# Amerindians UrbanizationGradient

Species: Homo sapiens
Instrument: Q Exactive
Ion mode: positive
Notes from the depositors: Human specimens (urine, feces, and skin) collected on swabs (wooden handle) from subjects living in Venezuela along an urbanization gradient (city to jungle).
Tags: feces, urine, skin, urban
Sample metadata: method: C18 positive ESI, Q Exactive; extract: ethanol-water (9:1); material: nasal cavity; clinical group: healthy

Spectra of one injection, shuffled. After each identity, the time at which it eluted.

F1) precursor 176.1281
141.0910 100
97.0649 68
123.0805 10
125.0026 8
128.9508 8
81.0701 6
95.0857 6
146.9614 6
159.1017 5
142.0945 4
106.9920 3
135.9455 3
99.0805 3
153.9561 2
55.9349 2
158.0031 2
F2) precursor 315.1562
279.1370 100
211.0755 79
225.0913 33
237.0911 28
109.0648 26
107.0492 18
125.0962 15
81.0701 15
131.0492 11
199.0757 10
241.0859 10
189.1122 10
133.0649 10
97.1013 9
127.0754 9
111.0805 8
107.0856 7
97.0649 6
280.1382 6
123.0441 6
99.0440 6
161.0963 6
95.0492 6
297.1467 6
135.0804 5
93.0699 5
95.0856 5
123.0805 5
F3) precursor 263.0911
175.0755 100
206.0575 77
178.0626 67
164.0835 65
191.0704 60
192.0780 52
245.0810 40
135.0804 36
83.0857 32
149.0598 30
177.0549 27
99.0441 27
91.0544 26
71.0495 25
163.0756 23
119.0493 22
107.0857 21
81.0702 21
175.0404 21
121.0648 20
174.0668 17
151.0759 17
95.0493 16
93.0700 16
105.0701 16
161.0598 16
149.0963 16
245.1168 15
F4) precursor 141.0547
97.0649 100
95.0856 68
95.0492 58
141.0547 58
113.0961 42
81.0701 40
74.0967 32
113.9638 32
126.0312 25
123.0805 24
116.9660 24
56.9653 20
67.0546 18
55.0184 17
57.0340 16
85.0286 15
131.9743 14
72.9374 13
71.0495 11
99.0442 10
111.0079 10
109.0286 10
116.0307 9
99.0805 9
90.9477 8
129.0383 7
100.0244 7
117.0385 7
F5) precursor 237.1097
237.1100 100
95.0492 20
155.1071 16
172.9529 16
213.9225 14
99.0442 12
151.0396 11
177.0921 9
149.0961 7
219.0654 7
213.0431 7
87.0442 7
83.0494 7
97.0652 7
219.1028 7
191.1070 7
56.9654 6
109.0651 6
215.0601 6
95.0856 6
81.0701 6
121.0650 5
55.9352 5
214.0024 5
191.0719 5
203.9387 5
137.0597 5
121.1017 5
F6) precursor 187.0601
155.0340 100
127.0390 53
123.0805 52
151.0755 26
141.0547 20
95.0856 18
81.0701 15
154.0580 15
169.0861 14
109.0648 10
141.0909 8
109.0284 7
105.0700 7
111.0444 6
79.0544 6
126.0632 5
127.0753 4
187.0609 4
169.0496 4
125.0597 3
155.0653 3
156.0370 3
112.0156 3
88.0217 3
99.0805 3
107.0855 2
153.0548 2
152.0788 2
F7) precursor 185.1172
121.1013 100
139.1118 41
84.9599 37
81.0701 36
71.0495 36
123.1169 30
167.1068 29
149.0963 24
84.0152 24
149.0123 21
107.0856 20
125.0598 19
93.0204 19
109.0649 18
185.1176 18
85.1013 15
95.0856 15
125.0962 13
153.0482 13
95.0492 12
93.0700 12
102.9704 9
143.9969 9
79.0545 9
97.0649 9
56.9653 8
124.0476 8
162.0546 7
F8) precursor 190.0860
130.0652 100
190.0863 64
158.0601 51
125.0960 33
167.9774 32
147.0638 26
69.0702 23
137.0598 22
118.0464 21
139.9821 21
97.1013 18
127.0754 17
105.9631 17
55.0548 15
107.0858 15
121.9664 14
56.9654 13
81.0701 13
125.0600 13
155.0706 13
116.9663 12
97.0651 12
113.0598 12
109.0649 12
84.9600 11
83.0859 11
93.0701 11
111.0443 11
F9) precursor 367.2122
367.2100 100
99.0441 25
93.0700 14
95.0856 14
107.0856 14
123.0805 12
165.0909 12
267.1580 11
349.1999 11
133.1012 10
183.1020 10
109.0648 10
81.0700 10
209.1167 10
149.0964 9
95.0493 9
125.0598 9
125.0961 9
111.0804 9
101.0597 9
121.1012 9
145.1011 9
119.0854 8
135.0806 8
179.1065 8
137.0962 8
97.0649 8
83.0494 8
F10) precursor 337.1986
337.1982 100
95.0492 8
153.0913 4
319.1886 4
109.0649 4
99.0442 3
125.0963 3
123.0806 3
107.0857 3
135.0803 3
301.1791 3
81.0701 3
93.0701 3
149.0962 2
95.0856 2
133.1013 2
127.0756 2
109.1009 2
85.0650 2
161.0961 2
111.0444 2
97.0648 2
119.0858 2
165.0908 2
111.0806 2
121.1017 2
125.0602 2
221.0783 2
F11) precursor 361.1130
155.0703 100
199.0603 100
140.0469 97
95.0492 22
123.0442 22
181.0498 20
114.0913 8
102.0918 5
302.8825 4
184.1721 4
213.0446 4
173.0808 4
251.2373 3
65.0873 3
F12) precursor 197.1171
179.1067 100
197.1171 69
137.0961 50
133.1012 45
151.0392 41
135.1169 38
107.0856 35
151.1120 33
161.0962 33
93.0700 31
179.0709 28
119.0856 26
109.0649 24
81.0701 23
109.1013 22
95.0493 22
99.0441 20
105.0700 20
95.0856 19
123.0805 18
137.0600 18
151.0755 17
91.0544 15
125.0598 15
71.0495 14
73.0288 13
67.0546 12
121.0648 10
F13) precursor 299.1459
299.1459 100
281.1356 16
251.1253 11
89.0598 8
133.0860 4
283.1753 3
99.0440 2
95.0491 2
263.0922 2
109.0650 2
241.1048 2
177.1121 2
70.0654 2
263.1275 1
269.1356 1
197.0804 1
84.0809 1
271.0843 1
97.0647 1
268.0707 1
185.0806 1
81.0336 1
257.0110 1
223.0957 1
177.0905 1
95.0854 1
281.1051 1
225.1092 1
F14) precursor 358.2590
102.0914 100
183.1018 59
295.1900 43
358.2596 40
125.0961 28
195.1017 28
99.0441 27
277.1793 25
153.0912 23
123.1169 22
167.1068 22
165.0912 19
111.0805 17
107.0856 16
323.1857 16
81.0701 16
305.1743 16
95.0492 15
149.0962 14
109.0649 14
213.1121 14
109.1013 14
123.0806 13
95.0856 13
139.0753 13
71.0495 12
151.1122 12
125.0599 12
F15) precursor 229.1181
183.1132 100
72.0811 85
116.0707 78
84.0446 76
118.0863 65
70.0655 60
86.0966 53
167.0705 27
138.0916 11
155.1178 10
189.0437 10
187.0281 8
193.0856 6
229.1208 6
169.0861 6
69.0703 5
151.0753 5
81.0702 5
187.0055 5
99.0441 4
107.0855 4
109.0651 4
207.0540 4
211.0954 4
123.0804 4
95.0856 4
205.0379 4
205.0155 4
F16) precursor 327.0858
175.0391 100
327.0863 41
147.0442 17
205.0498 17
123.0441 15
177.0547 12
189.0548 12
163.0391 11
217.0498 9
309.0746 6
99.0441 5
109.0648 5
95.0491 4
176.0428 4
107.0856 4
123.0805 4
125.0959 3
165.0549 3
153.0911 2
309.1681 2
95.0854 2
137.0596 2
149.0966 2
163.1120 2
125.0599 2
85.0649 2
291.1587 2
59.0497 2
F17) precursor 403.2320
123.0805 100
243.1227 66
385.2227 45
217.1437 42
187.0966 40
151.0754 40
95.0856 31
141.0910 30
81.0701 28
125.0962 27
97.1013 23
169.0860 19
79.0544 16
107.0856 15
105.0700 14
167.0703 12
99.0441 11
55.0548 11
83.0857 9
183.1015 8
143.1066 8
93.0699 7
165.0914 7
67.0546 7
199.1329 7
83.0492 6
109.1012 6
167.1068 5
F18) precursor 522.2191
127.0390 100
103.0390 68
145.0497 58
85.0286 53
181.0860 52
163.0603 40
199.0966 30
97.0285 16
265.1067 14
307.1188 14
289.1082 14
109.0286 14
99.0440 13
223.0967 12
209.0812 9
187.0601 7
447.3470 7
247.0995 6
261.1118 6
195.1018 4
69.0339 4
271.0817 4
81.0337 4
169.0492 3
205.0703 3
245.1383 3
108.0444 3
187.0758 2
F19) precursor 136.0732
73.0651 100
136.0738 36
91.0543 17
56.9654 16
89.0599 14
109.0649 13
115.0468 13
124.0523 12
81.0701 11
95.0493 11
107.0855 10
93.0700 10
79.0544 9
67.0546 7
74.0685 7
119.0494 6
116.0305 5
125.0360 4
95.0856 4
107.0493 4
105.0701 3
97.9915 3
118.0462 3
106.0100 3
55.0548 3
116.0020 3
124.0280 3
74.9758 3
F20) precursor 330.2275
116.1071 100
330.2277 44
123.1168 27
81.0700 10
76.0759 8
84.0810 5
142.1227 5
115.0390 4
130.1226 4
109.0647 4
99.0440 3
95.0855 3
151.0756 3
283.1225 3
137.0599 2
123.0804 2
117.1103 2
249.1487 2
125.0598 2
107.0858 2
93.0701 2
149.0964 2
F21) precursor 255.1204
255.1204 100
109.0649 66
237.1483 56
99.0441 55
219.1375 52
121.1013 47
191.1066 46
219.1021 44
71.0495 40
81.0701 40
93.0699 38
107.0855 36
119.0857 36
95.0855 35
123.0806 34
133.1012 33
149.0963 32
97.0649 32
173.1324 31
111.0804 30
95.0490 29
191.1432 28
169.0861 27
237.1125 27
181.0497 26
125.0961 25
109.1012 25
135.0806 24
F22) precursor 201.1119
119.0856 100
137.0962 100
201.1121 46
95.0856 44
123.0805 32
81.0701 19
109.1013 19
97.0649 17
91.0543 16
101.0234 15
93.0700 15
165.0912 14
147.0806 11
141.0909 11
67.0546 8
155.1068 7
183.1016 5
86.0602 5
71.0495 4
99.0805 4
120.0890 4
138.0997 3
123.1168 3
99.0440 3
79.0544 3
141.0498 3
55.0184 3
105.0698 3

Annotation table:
F1 (176.1281): Likely formula C8H14O3 ([M+NH4]+, ion C8H18NO3+). Eluted at 1.2 min.
Peak formulas, by exact mass: 81.0701: C6H9+ (C2H9NO3 lost) | 95.0857: C7H11+ (CH7NO3 lost) | 97.0649: C6H9O+ (C2H9NO2 lost) | 141.0910: C8H13O2+ (H2O + NH3 lost) | 159.1017: C8H15O3+ (NH3 lost)
Possible structures for C8H14O3 [M+NH4]+ (probability): 0.05 5-ethyl-5-[(1R)-1-hydroxyethyl]oxolan-2-one, CCC1(C(C)O)CCC(=O)O1 | 0.05 4-ethyl-5-oxohexanoic acid, CCC(CCC(=O)O)C(C)=O | 0.04 6-(1-hydroxyethyl)-5-methyloxan-2-one, CC(O)C1OC(=O)CCC1C | 0.86 other
F2 (315.1562): The ion is C17H24NaO4+. This ion alone may not settle the call. Eluted at 3.1 min.
Peak formulas, by exact mass: 81.0701: C6H9+ | 93.0699: C7H9+ | 95.0492: C6H7O+ | 95.0856: C7H11+ | 97.0649: C6H9O+ | 97.1013: C7H13+ | 99.0440: C5H7O2+ | 107.0492: C7H7O+ | 107.0856: C8H11+ | 109.0648: C7H9O+ | 111.0805: C7H11O+ | 123.0441: C7H7O2+ (C10H17NaO2 lost) | 127.0754: C7H11O2+ (C10H13NaO2 lost) | 131.0492: C9H7O+ (C8H17NaO3 lost) | 133.0649: C9H9O+ (C8H15NaO3 lost) | 161.0963: C11H13O+ (C6H11NaO3 lost) | 189.1122: C9H17O4+ (C8H7Na lost) | 297.1467: C17H22NaO3+ (H2O lost)
F3 (263.0911): Likely formula C14H14O5 ([M+H]+, ion C14H15O5+). Eluted at 3.6 min.
Peak formulas, by exact mass: 71.0495: C4H7O+ (C10H8O4 lost) | 81.0702: C6H9+ (C8H6O5 lost) | 83.0857: C6H11+ (C8H4O5 lost) | 91.0544: C7H7+ (C7H8O5 lost) | 93.0700: C7H9+ (C7H6O5 lost) | 95.0493: C6H7O+ (C8H8O4 lost) | 99.0441: C5H7O2+ (C9H8O3 lost) | 105.0701: C8H9+ (C6H6O5 lost) | 107.0857: C8H11+ (C6H4O5 lost) | 119.0493: C8H7O+ (C6H8O4 lost) | 121.0648: C8H9O+ (C6H6O4 lost) | 149.0598: C9H9O2+ (C5H6O3 lost) | 149.0963: C10H13O+ (C4H2O4 lost) | 151.0759: C9H11O2+ (C5H4O3 lost) | 161.0598: C10H9O2+ (C4H6O3 lost) | 163.0756: C10H11O2+ (C4H4O3 lost) | 164.0835: C10H12O2+• | 174.0668: C11H10O2+• | 175.0755: C11H11O2+ (C3H4O3 lost) | 177.0549: C10H9O3+ (C4H6O2 lost) | 178.0626: C10H10O3+• | 191.0704: C11H11O3+ (C3H4O2 lost) | 192.0780: C11H12O3+• | 206.0575: C11H10O4+• | 245.0810: C14H13O4+ (H2O lost)
F4 (141.0547): Likely formula C7H8O3 ([M+H]+, ion C7H9O3+). Eluted at 1.6 min.
Peak formulas, by exact mass: 55.0184: C3H3O+ (C4H6O2 lost) | 57.0340: C3H5O+ (C4H4O2 lost) | 67.0546: C5H7+ (C2H2O3 lost) | 71.0495: C4H7O+ (C3H2O2 lost) | 85.0286: C4H5O2+ (C3H4O lost) | 95.0492: C6H7O+ (CH2O2 lost) | 97.0649: C6H9O+ (CO2 lost) | 99.0442: C5H7O2+ (C2H2O lost) | 109.0286: C6H5O2+ (CH4O lost) | 111.0079: C5H3O3+ (C2H6 lost) | 126.0312: C6H6O3+• | 141.0547: C7H9O3+ (precursor)
F5 (237.1097): The ion is C11H18NaO4+. This ion alone may not settle the call. Eluted at 1.3 min.
Peak formulas, by exact mass: 81.0701: C6H9+ (C5H9NaO4 lost) | 83.0494: C5H7O+ (C6H11NaO3 lost) | 87.0442: C4H7O2+ (C7H11NaO2 lost) | 95.0492: C6H7O+ (C5H11NaO3 lost) | 95.0856: C7H11+ (C4H7NaO4 lost) | 97.0652: C6H9O+ (C5H9NaO3 lost) | 99.0442: C5H7O2+ (C6H11NaO2 lost) | 109.0651: C7H9O+ (C4H9NaO3 lost) | 121.0650: C8H9O+ (C3H9NaO3 lost) | 137.0597: C8H9O2+ (C3H9NaO2 lost) | 149.0961: C10H13O+ (CH5NaO3 lost) | 155.1071: C9H15O2+ (C2H3NaO2 lost) | 177.0921: C11H13O2+ (H5NaO2 lost) | 237.1100: C11H18NaO4+ (precursor)
F6 (187.0601): Likely formula C8H10O5 ([M+H]+, ion C8H11O5+). Eluted at 1.6 min.
Peak formulas, by exact mass: 79.0544: C6H7+ (C2H4O5 lost) | 81.0701: C6H9+ (C2H2O5 lost) | 109.0284: C6H5O2+ (C2H6O3 lost) | 109.0648: C7H9O+ (CH2O4 lost) | 111.0444: C6H7O2+ (C2H4O3 lost) | 127.0390: C6H7O3+ (C2H4O2 lost) | 141.0547: C7H9O3+ (CH2O2 lost) | 155.0340: C7H7O4+ (CH4O lost) | 169.0496: C8H9O4+ (H2O lost) | 187.0609: C8H11O5+ (precursor)
Possible structures for C8H10O5 [M+H]+ (probability): 0.18 methyl 2-(3-methoxy-5-oxo-2H-furan-2-yl)acetate, COC(=O)CC1OC(=O)C=C1OC | 0.82 other
F7 (185.1172): Likely formula C10H16O3 ([M+H]+, ion C10H17O3+). Eluted at 2.2 min.
Peak formulas, by exact mass: 71.0495: C4H7O+ (C6H10O2 lost) | 79.0545: C6H7+ (C4H10O3 lost) | 81.0701: C6H9+ (C4H8O3 lost) | 85.1013: C6H13+ (C4H4O3 lost) | 93.0700: C7H9+ (C3H8O3 lost) | 95.0492: C6H7O+ (C4H10O2 lost) | 95.0856: C7H11+ (C3H6O3 lost) | 97.0649: C6H9O+ (C4H8O2 lost) | 107.0856: C8H11+ (C2H6O3 lost) | 109.0649: C7H9O+ (C3H8O2 lost) | 123.1169: C9H15+ (CH2O3 lost) | 125.0598: C7H9O2+ (C3H8O lost) | 139.1118: C9H15O+ (CH2O2 lost) | 149.0963: C10H13O+ (2 H2O lost) | 167.1068: C10H15O2+ (H2O lost) | 185.1176: C10H17O3+ (precursor)
F8 (190.0860): The ion is C11H12NO2+. Eluted at 0.9 min.
Peak formulas, by exact mass: 55.0548: C4H7+ (C7H5NO2 lost) | 69.0702: C5H9+ (C6H3NO2 lost) | 81.0701: C6H9+ (C5H3NO2 lost) | 93.0701: C7H9+ (C4H3NO2 lost) | 97.0651: C6H9O+ (C5H3NO lost) | 107.0858: C8H11+ (C3HNO2 lost) | 109.0649: C7H9O+ (C4H3NO lost) | 111.0443: C6H7O2+ (C5H5N lost) | 113.0598: C6H9O2+ (C5H3N lost) | 125.0600: C7H9O2+ (C4H3N lost) | 130.0652: C9H8N+ (C2H4O2 lost) | 137.0598: C8H9O2+ (C3H3N lost) | 158.0601: C10H8NO+ (CH4O lost) | 190.0863: C11H12NO2+ (precursor)
F9 (367.2122): Ion formula probably C20H31O6+. Eluted at 3.6 min.
Peak formulas, by exact mass: 81.0700: C6H9+ | 83.0494: C5H7O+ | 93.0700: C7H9+ | 95.0493: C6H7O+ | 95.0856: C7H11+ | 97.0649: C6H9O+ | 99.0441: C5H7O2+ | 101.0597: C5H9O2+ | 107.0856: C8H11+ | 109.0648: C7H9O+ | 111.0804: C7H11O+ | 119.0854: C9H11+ | 125.0598: C7H9O2+ | 137.0962: C9H13O+ | 145.1011: C11H13+ | 149.0964: C10H13O+ | 165.0909: C10H13O2+ | 179.1065: C11H15O2+ (C9H16O4 lost) | 183.1020: C10H15O3+ (C10H16O3 lost) | 209.1167: C12H17O3+ (C8H14O3 lost) | 267.1580: C15H23O4+ (C5H8O2 lost) | 349.1999: C20H29O5+ (H2O lost) | 367.2100: C20H31O6+ (precursor)
F10 (337.1986): The ion is C17H30NaO5+. This ion alone may not settle the call. Eluted at 2.9 min.
Peak formulas, by exact mass: 81.0701: C6H9+ | 85.0650: C5H9O+ | 93.0701: C7H9+ | 95.0492: C6H7O+ | 95.0856: C7H11+ | 97.0648: C6H9O+ | 99.0442: C5H7O2+ | 107.0857: C8H11+ | 109.0649: C7H9O+ | 109.1009: C8H13+ | 111.0444: C6H7O2+ | 111.0806: C7H11O+ | 119.0858: C9H11+ | 125.0602: C7H9O2+ | 127.0756: C7H11O2+ | 149.0962: C10H13O+ (C7H17NaO4 lost) | 153.0913: C9H13O2+ (C8H17NaO3 lost) | 161.0961: C11H13O+ (C6H17NaO4 lost) | 165.0908: C10H13O2+ (C7H17NaO3 lost) | 221.0783: C10H14NaO4+ (C7H16O lost) | 319.1886: C17H28NaO4+ (H2O lost) | 337.1982: C17H30NaO5+ (precursor)
F11 (361.1130): Likely formula C15H20O10 ([M+H]+, ion C15H21O10+). Class: Tannins. Eluted at 1.1 min.
Peak formulas, by exact mass: 95.0492: C6H7O+ | 123.0442: C7H7O2+ | 140.0469: C7H8O3+• | 155.0703: C8H11O3+ | 181.0498: C9H9O4+ (C6H12O6 lost) | 199.0603: C9H11O5+ (C6H10O5 lost)
Possible structures for C15H20O10 [M+H]+ (probability): 0.29 Benzoic acid + 1O, 2MeO, O-Hex, COc1cc(C(=O)OC2OC(CO)C(O)C(O)C2O)cc(OC)c1O | 0.13 Glucosyringic acid, COc1cc(C(=O)O)cc(OC)c1OC1OC(CO)C(O)C(O)C1O | 0.58 other
F12 (197.1171): The ion is C11H17O3+. Eluted at 2.6 min.
Peak formulas, by exact mass: 67.0546: C5H7+ (C6H10O3 lost) | 71.0495: C4H7O+ (C7H10O2 lost) | 73.0288: C3H5O2+ (C8H12O lost) | 81.0701: C6H9+ (C5H8O3 lost) | 91.0544: C7H7+ (C4H10O3 lost) | 93.0700: C7H9+ (C4H8O3 lost) | 95.0493: C6H7O+ (C5H10O2 lost) | 95.0856: C7H11+ (C4H6O3 lost) | 99.0441: C5H7O2+ (C6H10O lost) | 105.0700: C8H9+ (C3H8O3 lost) | 107.0856: C8H11+ (C3H6O3 lost) | 109.0649: C7H9O+ (C4H8O2 lost) | 109.1013: C8H13+ (C3H4O3 lost) | 119.0856: C9H11+ (C2H6O3 lost) | 121.0648: C8H9O+ (C3H8O2 lost) | 125.0598: C7H9O2+ (C4H8O lost) | 135.1169: C10H15+ (CH2O3 lost) | 137.0600: C8H9O2+ (C3H8O lost) | 137.0961: C9H13O+ (C2H4O2 lost) | 151.0755: C9H11O2+ (C2H6O lost) | 151.1120: C10H15O+ (CH2O2 lost) | 161.0962: C11H13O+ (2 H2O lost) | 179.1067: C11H15O2+ (H2O lost) | 197.1171: C11H17O3+ (precursor)
F13 (299.1459): Likely formula C13H24O6 ([M+Na]+, ion C13H24NaO6+). Eluted at 1.6 min.
Peak formulas, by exact mass: 81.0336: C5H5O+ | 89.0598: C4H9O2+ | 95.0491: C6H7O+ | 97.0647: C6H9O+ | 99.0440: C5H7O2+ | 109.0650: C7H9O+ (C6H15NaO5 lost) | 177.0905: C11H13O2+ (C2H11NaO4 lost) | 177.1121: C8H17O4+ (C5H7NaO2 lost) | 185.0806: C9H13O4+ (C4H11NaO2 lost) | 197.0804: C10H13O4+ (C3H11NaO2 lost) | 241.1048: C10H18NaO5+ (C3H6O lost) | 251.1253: C12H20NaO4+ (CH4O2 lost) | 269.1356: C12H22NaO5+ (CH2O lost) | 281.1356: C13H22NaO5+ (H2O lost) | 299.1459: C13H24NaO6+ (precursor)
F14 (358.2590): The ion is C19H36NO5+. Eluted at 3.1 min.
Peak formulas, by exact mass: 71.0495: C4H7O+ | 81.0701: C6H9+ | 95.0492: C6H7O+ | 95.0856: C7H11+ | 99.0441: C5H7O2+ | 107.0856: C8H11+ | 109.0649: C7H9O+ | 109.1013: C8H13+ | 111.0805: C7H11O+ | 123.1169: C9H15+ | 125.0599: C7H9O2+ | 139.0753: C8H11O2+ | 149.0962: C10H13O+ | 151.1122: C10H15O+ | 153.0912: C9H13O2+ | 165.0912: C10H13O2+ (C9H23NO3 lost) | 167.1068: C10H15O2+ (C9H21NO3 lost) | 183.1018: C10H15O3+ (C9H21NO2 lost) | 195.1017: C11H15O3+ (C8H21NO2 lost) | 213.1121: C11H17O4+ (C8H19NO lost) | 277.1793: C17H25O3+ (C2H11NO2 lost) | 295.1900: C17H27O4+ (C2H9NO lost) | 358.2596: C19H36NO5+ (precursor)
F15 (229.1181): Formula C10H16N2O4, ion [M+H]+. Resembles Pyroglutamylvaline (CC(C)C(NC(=O)C1CCC(=O)N1)C(=O)O) but not peak for peak; possibly an isomer. Belongs to Carboxylic acids and derivatives. Eluted at 0.8 min.
Peak formulas, by exact mass: 69.0703: C5H9+ (C5H8N2O4 lost) | 70.0655: C4H8N+ (C6H9NO4 lost) | 72.0811: C4H10N+ (C6H7NO4 lost) | 84.0446: C4H6NO+ (C6H11NO3 lost) | 86.0966: C5H12N+ (C5H5NO4 lost) | 116.0707: C5H10NO2+ (C5H7NO2 lost) | 118.0863: C5H12NO2+ (C5H5NO2 lost) | 138.0916: C8H12NO+ (C2H5NO3 lost) | 155.1178: C8H15N2O+ (C2H2O3 lost) | 183.1132: C9H15N2O2+ (CH2O2 lost) | 229.1208: C10H17N2O4+ (precursor)
F16 (327.0858): The ion is C18H15O6+. Class: Flavonoids. Eluted at 2.3 min.
Peak formulas, by exact mass: 95.0491: C6H7O+ | 99.0441: C5H7O2+ | 109.0648: C7H9O+ | 123.0441: C7H7O2+ | 147.0442: C9H7O2+ (C9H8O4 lost) | 163.0391: C9H7O3+ (C9H8O3 lost) | 175.0391: C10H7O3+ (C8H8O3 lost) | 177.0547: C10H9O3+ (C8H6O3 lost) | 189.0548: C11H9O3+ (C7H6O3 lost) | 205.0498: C11H9O4+ (C7H6O2 lost) | 217.0498: C12H9O4+ (C6H6O2 lost) | 309.0746: C18H13O5+ (H2O lost) | 327.0863: C18H15O6+ (precursor)
F17 (403.2320): Level 4: C20H34O8 | [M+H]+. Eluted at 3.5 min.
Peak formulas, by exact mass: 55.0548: C4H7+ | 67.0546: C5H7+ | 79.0544: C6H7+ | 81.0701: C6H9+ | 83.0492: C5H7O+ | 83.0857: C6H11+ | 93.0699: C7H9+ | 95.0856: C7H11+ | 97.1013: C7H13+ | 99.0441: C5H7O2+ | 105.0700: C8H9+ | 107.0856: C8H11+ | 109.1012: C8H13+ | 141.0910: C8H13O2+ | 143.1066: C8H15O2+ | 151.0754: C9H11O2+ | 165.0914: C10H13O2+ | 167.0703: C9H11O3+ | 167.1068: C10H15O2+ | 169.0860: C9H13O3+ | 183.1015: C10H15O3+ | 187.0966: C9H15O4+ | 199.1329: C11H19O3+ | 217.1437: C11H21O4+ (C9H14O4 lost) | 243.1227: C12H19O5+ (C8H16O3 lost) | 385.2227: C20H33O7+ (H2O lost)
F18 (522.2191): Likely formula C22H32O13 ([M+NH4]+, ion C22H36NO13+). Eluted at 2.0 min.
Peak formulas, by exact mass: 85.0286: C4H5O2+ | 97.0285: C5H5O2+ | 99.0440: C5H7O2+ | 103.0390: C4H7O3+ | 109.0286: C6H5O2+ | 127.0390: C6H7O3+ | 145.0497: C6H9O4+ | 163.0603: C6H11O5+ | 181.0860: C10H13O3+ | 187.0601: C8H11O5+ | 195.1018: C11H15O3+ | 199.0966: C10H15O4+ | 209.0812: C11H13O4+ | 223.0967: C12H15O4+ | 261.1118: C15H17O4+ | 265.1067: C14H17O5+
F19 (136.0732): The ion is C6H11NNaO+. This ion alone may not settle the call. Eluted at 1.0 min.
Peak formulas, by exact mass: 67.0546: C5H7+ (CH4NNaO lost) | 73.0651: C4H9O+ (C2H2NNa lost) | 79.0544: C6H7+ (H4NNaO lost) | 81.0701: C6H9+ (H2NNaO lost) | 95.0493: C6H7O+ (H4NNa lost) | 136.0738: C6H11NNaO+ (precursor)
F20 (330.2275): Likely formula C17H31NO5 ([M+H]+, ion C17H32NO5+). Class: Fatty Acyls. Eluted at 2.1 min.
Peak formulas, by exact mass: 76.0759: C3H10NO+ | 81.0700: C6H9+ | 84.0810: C5H10N+ | 115.0390: C5H7O3+ | 116.1071: C6H14NO+ | 123.1168: C9H15+ | 142.1227: C8H16NO+ (C9H16O4 lost) | 330.2277: C17H32NO5+ (precursor)
Possible structures for C17H31NO5 [M+H]+ (probability): 0.09 COCCN1C(C)(C)CC(OC(=O)CCCC(=O)O)CC1(C)C (in silico) | 0.06 COCCN1C(C)(C)CC(OC(=O)CCC(=O)OC)CC1(C)C (in silico) | 0.85 other
F21 (255.1204): The ion is C11H20NaO5+. This ion alone may not settle the call. Eluted at 2.7 min.
Peak formulas, by exact mass: 71.0495: C4H7O+ (C7H13NaO4 lost) | 81.0701: C6H9+ (C5H11NaO5 lost) | 93.0699: C7H9+ (C4H11NaO5 lost) | 95.0490: C6H7O+ (C5H13NaO4 lost) | 95.0855: C7H11+ (C4H9NaO5 lost) | 97.0649: C6H9O+ (C5H11NaO4 lost) | 99.0441: C5H7O2+ (C6H13NaO3 lost) | 107.0855: C8H11+ (C3H9NaO5 lost) | 109.0649: C7H9O+ (C4H11NaO4 lost) | 109.1012: C8H13+ (C3H7NaO5 lost) | 111.0804: C7H11O+ (C4H9NaO4 lost) | 119.0857: C9H11+ (C2H9NaO5 lost) | 149.0963: C10H13O+ (CH7NaO4 lost) | 169.0861: C9H13O3+ (C2H7NaO2 lost) | 255.1204: C11H20NaO5+ (precursor)
F22 (201.1119): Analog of Azelaic acid (O=C(O)CCCCCCCC(=O)O); mass difference +12.0000, +C. (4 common, 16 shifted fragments) So [M+H]+ of C10H16O4. The formula is firmer than the structure. Eluted at 2.6 min.
Peak formulas, by exact mass: 55.0184: C3H3O+ (C7H14O3 lost) | 67.0546: C5H7+ (C5H10O4 lost) | 71.0495: C4H7O+ (C6H10O3 lost) | 79.0544: C6H7+ (C4H10O4 lost) | 81.0701: C6H9+ (C4H8O4 lost) | 91.0543: C7H7+ (C3H10O4 lost) | 93.0700: C7H9+ (C3H8O4 lost) | 95.0856: C7H11+ (C3H6O4 lost) | 97.0649: C6H9O+ (C4H8O3 lost) | 99.0440: C5H7O2+ (C5H10O2 lost) | 105.0698: C8H9+ (C2H8O4 lost) | 109.1013: C8H13+ (C2H4O4 lost) | 119.0856: C9H11+ (CH6O4 lost) | 137.0962: C9H13O+ (CH2O2 + H2O lost) | 147.0806: C10H11O+ (3 H2O lost) | 155.1068: C9H15O2+ (CH2O2 lost) | 165.0912: C10H13O2+ (2 H2O lost) | 183.1016: C10H15O3+ (H2O lost) | 201.1121: C10H17O4+ (precursor)
